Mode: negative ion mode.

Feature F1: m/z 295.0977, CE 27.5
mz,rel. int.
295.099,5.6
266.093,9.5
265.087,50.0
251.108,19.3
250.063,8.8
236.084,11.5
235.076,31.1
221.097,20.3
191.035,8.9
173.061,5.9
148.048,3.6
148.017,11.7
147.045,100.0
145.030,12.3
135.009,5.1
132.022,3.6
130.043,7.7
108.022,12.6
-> Ion formula C18H15O4-; adduct and structure open.

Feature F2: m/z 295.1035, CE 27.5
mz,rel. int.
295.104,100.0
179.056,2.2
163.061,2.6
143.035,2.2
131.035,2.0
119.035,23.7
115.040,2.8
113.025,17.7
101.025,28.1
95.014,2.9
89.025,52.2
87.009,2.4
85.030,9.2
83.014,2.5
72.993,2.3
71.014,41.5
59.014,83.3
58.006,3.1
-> Likely formula C11H20O9 ([M-H]-, ion C11H19O9-).

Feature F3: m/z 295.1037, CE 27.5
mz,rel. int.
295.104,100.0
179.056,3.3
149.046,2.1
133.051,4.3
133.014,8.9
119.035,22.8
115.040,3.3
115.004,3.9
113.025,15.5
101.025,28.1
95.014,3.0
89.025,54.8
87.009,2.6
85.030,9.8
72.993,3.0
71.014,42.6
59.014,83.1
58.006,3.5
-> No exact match. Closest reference: Trehalose, OCC1OC(OC2OC(CO)C(O)C(O)C2O)C(O)C(O)C1O ([M-H]- 341.1089), shifted by -46.0055 (-CH2O2). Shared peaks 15, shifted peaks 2. Ion C11H19O9-, neutral C11H20O9.

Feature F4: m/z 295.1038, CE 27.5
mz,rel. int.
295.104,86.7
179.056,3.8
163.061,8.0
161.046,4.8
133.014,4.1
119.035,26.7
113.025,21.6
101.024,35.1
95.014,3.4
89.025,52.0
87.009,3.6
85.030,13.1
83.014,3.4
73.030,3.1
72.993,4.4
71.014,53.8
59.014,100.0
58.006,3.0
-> Likely formula C11H20O9 ([M-H]-, ion C11H19O9-).

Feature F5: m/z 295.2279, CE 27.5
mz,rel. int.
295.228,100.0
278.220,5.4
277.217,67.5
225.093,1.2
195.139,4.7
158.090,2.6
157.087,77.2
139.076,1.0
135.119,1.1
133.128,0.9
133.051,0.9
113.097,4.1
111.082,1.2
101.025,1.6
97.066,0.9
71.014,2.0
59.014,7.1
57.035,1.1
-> Ion formula C18H31O3-; adduct and structure open. Likely class: Fatty Acyls.

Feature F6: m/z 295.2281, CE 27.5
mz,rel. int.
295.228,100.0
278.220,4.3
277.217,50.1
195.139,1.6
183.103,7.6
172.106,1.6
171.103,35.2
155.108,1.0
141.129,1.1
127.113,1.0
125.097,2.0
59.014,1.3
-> Ion formula C18H31O3-; adduct and structure open. Likely class: Fatty Acyls.

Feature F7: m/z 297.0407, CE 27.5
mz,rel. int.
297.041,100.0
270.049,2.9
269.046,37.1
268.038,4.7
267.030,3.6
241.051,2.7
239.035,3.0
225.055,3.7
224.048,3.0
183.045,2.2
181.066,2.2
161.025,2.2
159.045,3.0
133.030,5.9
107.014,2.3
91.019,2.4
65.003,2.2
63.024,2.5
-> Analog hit: Pseudobaptigenin | O=c1c(-c2ccc3c(c2)OCO3)coc2cc(O)ccc12 | [M-H]- | delta +15.9949 | +O. 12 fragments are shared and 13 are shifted. So [M-H]- of C16H10O6. Probably an extra oxygen (hydroxylated or oxidized form); the site is not known. Treat the relationship as a lead only.

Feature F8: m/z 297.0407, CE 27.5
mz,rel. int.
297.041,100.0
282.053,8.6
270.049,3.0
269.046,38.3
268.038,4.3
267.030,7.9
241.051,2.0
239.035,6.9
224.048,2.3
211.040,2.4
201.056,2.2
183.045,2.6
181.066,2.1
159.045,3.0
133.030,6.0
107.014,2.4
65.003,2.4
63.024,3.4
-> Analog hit: Pseudobaptigenin | O=c1c(-c2ccc3c(c2)OCO3)coc2cc(O)ccc12 | [M-H]- | delta +15.9949 | +O. (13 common, 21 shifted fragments) So [M-H]- of C16H10O6. Most simply an extra oxygen (hydroxylated or oxidized form), position undetermined. Treat the relationship as a lead only.

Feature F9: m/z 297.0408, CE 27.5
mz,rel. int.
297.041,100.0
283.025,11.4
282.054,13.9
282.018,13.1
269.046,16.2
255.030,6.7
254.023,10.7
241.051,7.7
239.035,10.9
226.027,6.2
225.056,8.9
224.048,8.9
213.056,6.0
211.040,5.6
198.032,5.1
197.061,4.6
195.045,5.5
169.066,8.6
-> Likely formula C16H10O6 ([M-H]-, ion C16H9O6-).
Candidates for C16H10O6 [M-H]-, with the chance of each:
- Irilone, O=c1c(-c2ccc(O)cc2)coc2cc3c(c(O)c12)OCO3: 9%
- 8,9-dihydroxy-7-phenyl-[1,3]dioxolo[4,5-g]chromen-6-one, O=c1oc2cc3c(c(O)c2c(O)c1-c1ccccc1)OCO3: 3%
- other: 88%

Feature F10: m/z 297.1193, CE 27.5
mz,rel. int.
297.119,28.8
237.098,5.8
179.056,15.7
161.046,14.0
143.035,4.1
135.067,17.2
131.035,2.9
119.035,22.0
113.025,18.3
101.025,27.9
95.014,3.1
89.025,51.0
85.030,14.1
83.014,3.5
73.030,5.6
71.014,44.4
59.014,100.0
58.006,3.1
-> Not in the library, but it fragments like maltitol (OCC(O)C(O)C(OC1OC(CO)C(O)C(O)C1O)C(O)CO) offset by -46.0055 = -CH2O2. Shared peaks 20, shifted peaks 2. Likely C11H22O9, observed as [M-H]-.

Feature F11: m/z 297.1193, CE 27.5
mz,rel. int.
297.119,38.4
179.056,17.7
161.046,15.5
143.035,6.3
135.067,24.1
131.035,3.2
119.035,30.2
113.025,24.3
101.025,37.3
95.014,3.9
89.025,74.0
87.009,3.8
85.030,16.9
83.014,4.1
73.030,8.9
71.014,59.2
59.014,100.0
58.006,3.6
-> Ion formula C11H21O9-; adduct and structure open.

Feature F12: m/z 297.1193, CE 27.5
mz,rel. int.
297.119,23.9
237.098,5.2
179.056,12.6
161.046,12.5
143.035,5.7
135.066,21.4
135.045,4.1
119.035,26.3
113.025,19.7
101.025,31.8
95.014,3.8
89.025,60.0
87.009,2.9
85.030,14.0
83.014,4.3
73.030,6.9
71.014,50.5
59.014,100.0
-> Ion formula C11H21O9-; adduct and structure open.

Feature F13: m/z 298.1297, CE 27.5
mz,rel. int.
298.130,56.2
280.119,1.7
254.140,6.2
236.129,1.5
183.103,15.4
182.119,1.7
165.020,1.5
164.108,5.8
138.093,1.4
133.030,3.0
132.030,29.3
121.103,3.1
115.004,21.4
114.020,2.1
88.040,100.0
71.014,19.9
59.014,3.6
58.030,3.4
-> Likely formula C14H21NO6 ([M-H]-, ion C14H20NO6-). Likely class: Carboxylic acids and derivatives.

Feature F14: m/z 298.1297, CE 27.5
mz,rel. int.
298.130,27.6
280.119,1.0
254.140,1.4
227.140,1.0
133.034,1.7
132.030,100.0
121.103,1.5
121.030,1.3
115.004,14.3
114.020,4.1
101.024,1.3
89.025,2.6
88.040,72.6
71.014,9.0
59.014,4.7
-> Likely formula C14H21NO6 ([M-H]-, ion C14H20NO6-). Likely class: Carboxylic acids and derivatives.

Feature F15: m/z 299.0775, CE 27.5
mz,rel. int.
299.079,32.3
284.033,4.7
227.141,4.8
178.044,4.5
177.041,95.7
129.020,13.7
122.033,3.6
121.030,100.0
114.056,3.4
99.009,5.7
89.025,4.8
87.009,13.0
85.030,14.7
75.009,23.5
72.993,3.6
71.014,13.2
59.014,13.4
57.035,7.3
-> Ion formula C13H15O8-; adduct and structure open.

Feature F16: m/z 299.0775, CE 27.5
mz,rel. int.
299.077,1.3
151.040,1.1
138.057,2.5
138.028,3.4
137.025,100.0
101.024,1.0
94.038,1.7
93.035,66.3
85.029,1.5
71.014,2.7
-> Likely formula C13H16O8 ([M-H]-, ion C13H15O8-). Likely class: Organooxygen compounds.
Candidates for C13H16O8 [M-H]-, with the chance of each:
- Benzoic acid + 1O, O-Hex, O=C(O)c1ccc(OC2OC(CO)C(O)C(O)C2O)cc1: 15%
- other: 85%

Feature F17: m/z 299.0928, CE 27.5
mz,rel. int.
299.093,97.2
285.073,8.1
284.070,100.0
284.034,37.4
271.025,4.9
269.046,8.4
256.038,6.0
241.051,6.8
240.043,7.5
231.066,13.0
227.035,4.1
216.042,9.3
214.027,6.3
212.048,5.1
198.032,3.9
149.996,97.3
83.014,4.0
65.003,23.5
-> Ion formula C17H15O5-; adduct and structure open.

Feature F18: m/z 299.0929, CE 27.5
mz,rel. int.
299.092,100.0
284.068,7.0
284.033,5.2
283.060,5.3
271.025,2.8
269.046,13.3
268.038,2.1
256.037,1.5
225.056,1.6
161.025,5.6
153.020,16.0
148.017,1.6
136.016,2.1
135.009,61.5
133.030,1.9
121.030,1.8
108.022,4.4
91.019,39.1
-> Ion formula C17H15O5-; adduct and structure open.

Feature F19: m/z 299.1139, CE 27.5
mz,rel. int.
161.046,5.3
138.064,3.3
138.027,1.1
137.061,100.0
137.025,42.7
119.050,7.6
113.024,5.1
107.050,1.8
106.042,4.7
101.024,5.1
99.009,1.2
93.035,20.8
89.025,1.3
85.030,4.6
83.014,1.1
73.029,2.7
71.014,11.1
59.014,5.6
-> Level 3: C14H20O7 | [M-H]- | 2-[4-(2-hydroxyethyl)phenoxy]-6-(hydroxymethyl)oxane-3,4,5-triol or isomer | OCCc1ccc(OC2OC(CO)C(O)C(O)C2O)cc1. Compound class: Organooxygen compounds.

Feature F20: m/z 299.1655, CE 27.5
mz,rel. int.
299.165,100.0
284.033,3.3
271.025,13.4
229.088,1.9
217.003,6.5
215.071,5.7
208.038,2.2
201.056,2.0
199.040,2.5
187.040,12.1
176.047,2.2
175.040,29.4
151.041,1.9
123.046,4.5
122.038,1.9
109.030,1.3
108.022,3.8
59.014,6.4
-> Likely formula C19H24O3 ([M-H]-, ion C19H23O3-).
Candidates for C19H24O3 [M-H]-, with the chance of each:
- CC=CCCC=Cc1c(O)cc(CC=C(C)C)c(O)c1C=O: 21%
- other: 79%

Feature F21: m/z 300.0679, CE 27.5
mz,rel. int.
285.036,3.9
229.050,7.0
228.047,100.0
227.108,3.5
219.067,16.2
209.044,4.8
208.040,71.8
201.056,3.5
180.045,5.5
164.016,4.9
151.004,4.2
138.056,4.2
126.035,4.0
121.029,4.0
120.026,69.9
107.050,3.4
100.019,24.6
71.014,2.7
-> [M-H]- of C16H12FNO4. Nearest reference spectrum Cyhalofop, CC(Oc1ccc(Oc2ccc(C#N)cc2F)cc1)C(=O)O; the fit is partial, so an isomer is as likely.

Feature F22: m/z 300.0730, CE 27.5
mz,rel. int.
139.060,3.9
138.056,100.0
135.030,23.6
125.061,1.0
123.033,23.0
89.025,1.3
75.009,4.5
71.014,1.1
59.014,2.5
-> Ion formula C12H14NO8-; adduct and structure open.

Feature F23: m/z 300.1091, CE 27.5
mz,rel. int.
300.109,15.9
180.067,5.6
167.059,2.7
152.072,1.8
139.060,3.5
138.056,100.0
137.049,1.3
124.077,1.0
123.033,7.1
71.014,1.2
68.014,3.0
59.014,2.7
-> Ion formula C13H18NO7-; adduct and structure open.

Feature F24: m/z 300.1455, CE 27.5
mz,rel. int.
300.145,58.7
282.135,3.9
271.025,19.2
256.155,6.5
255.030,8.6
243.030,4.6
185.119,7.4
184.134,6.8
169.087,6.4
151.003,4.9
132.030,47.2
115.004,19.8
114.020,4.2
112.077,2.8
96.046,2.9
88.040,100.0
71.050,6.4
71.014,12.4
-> Likely formula C14H23NO6 ([M-H]-, ion C14H22NO6-). Likely class: Carboxylic acids and derivatives.

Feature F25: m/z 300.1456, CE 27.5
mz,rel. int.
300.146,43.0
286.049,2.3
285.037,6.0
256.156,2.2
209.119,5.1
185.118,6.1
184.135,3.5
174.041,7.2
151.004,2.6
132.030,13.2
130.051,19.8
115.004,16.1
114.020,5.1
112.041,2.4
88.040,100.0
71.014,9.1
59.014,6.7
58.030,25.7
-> Likely formula C14H23NO6 ([M-H]-, ion C14H22NO6-). Likely class: Carboxylic acids and derivatives.

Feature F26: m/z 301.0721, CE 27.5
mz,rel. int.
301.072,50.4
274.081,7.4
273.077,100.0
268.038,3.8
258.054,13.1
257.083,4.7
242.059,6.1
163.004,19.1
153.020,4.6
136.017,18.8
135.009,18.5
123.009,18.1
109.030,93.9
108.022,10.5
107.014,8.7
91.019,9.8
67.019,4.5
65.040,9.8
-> Ion formula C16H13O6-; adduct and structure open.

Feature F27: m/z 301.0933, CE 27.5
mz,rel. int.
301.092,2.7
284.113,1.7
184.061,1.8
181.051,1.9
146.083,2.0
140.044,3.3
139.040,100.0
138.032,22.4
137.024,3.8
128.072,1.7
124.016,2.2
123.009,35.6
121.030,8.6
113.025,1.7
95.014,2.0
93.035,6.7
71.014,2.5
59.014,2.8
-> Ion formula C13H17O8-; adduct and structure open. Likely class: Organooxygen compounds.

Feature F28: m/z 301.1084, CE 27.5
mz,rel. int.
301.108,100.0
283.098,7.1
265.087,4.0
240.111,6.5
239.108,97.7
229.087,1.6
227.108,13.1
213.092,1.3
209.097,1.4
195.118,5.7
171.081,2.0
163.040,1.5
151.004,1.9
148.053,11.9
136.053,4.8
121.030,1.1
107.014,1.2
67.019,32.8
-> Ion formula C17H17O5-; adduct and structure open.

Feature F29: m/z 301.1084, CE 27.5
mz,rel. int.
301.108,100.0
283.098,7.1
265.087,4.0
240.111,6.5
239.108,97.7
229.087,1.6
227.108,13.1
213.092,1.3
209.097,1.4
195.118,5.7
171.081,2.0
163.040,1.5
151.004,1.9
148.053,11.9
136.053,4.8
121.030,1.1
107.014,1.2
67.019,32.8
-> Ion formula C17H17O5-; adduct and structure open.

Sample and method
Study organism: Amorpha fruticosa
MS platform: Q Exactive
Dataset: Reference metabolome of Amorpha fruticosa, several tissues, redundant spectra removed
